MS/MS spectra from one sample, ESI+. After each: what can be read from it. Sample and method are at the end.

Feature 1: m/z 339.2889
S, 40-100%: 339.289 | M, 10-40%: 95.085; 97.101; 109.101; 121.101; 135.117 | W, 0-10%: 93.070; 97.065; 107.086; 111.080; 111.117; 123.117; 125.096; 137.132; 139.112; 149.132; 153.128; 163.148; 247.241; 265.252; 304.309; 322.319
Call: Composition C21H39O3+; not identified further. Estimated probability 1.00. Elutes at 83.5 min.

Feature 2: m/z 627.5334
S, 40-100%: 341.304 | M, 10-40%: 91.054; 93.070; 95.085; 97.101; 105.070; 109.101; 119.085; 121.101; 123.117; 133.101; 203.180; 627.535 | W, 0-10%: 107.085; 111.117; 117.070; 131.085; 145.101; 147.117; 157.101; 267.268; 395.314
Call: Ion C41H71O4+, likely [M+H-H2O]+ of C41H72O5; structure open. Class: Glycerolipids. Estimated probability 0.95. Elutes at 83.6 min.

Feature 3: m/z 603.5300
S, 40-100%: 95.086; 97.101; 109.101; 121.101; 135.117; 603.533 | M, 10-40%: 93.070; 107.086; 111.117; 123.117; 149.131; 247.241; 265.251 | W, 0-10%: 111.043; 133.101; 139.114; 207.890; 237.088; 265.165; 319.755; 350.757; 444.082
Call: Fragment formulas: 265.251 C18H33O+, 135.117 C10H15+, 121.101 C9H13+, 109.101 C8H13+, 97.101 C7H13+, 95.086 C7H11+. Ion C39H71O4+, likely [M+H-H2O]+ of C39H72O5; structure open. Class: Glycerolipids. Estimated probability 0.93. Elutes at 83.7 min.

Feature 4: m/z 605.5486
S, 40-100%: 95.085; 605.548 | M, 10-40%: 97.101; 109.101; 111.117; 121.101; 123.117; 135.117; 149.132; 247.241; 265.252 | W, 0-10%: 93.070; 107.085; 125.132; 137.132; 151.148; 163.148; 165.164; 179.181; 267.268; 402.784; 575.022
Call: Ion C39H73O4+, likely [M+H-H2O]+ of C39H74O5; structure open. Estimated probability 0.94. Elutes at 83.8 min.

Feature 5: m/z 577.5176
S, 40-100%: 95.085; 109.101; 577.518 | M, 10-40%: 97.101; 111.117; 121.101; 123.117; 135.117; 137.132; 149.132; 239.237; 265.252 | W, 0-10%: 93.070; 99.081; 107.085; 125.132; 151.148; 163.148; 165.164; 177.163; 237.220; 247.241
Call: Assigned ions: 135.117 C10H15+, 123.117 C9H15+, 121.101 C9H13+, 109.101 C8H13+, 97.101 C7H13+, 95.085 C7H11+. Composition C37H69O4+; not identified further. Estimated probability 1.00. Elutes at 83.8 min.

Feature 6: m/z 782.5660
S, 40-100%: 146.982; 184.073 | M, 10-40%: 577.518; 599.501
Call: Composition C42H82NNaO8P+; not identified further. Class: Glycerophospholipids. Estimated probability 0.97. Elutes at 84.2 min.

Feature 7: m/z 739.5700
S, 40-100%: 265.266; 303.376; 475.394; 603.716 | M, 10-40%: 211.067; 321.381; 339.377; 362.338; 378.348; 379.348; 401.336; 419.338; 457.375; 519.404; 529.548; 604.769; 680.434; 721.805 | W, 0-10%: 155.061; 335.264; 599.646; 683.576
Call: No confident match or formula. Elutes at 84.4 min.

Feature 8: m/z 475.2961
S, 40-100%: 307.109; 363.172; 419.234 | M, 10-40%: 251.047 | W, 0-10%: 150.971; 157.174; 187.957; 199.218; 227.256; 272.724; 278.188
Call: Main product ions: 419.234 C24H36O4P+, 363.172 C20H28O4P+, 307.109 C16H20O4P+, 251.047 C12H12O4P+. Ion C28H44O4P+, likely [M+H]+ of C28H43O4P; structure open. Estimated probability 0.97. Elutes at 84.5 min.
Structure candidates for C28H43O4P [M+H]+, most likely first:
- bis(2,4-ditert-butylphenyl) hydrogen phosphate, CC(C)(C)c1ccc(OP(=O)(O)Oc2ccc(C(C)(C)C)cc2C(C)(C)C)c(C(C)(C)C)c1: 35%
- not listed: 65%

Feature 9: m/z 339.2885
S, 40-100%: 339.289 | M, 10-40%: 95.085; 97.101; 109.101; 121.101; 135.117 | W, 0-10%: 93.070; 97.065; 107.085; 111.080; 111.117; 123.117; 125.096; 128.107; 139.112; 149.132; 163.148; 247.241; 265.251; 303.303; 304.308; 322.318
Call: Fragments: 135.117 C10H15+, 121.101 C9H13+, 111.117 C8H15+, 109.101 C8H13+, 97.101 C7H13+, 95.085 C7H11+. Composition C21H39O3+; not identified further. Estimated probability 1.00. Elutes at 84.6 min.

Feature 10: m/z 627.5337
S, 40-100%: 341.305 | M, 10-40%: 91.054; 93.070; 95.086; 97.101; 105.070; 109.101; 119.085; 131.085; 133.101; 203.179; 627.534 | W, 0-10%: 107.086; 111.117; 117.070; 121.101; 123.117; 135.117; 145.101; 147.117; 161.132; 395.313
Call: Ion C41H71O4+, likely [M+H-H2O]+ of C41H72O5; structure open. Estimated probability 0.95. Elutes at 84.7 min.

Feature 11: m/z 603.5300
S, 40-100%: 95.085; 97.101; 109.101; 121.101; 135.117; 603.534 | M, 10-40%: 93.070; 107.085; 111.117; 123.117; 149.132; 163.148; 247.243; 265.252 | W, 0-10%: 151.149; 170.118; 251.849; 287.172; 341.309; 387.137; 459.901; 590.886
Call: Assigned ions: 121.101 C9H13+, 109.101 C8H13+, 95.085 C7H11+. Ion C39H71O4+, likely [M+H-H2O]+ of C39H72O5; structure open. Class: Glycerolipids. Estimated probability 0.94. Elutes at 84.7 min.

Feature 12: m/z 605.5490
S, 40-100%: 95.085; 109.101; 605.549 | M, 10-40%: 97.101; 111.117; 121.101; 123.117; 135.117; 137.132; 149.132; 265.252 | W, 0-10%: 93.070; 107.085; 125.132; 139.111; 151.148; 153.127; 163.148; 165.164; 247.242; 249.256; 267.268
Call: Ion C39H73O4+, likely [M+H-H2O]+ of C39H74O5; structure open. Class: Glycerolipids. Estimated probability 0.95. Elutes at 84.8 min.

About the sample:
Species: Homo sapiens
Acquired on: LTQ Orbitrap Velos
Preparation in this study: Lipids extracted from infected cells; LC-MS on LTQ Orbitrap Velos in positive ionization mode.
Study design: Lipidomics of human 2B4 cells mock-infected or infected with icSARS-CoV or the icSARS-CoV delta ORF6 mutant at MOI 5. Cells were harvested over a time course from 0 to 72 h post-infection, with replicates per group.
Material: cells
Time: 60 h post-infection
Treatment: mock infection
Method: lipidomics, positive ionization, LTQ Orbitrap Velos
Strain: 2B4
Dose: MOI 5
Dataset: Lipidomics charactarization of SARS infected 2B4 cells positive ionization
Keywords: proteomics
Accession: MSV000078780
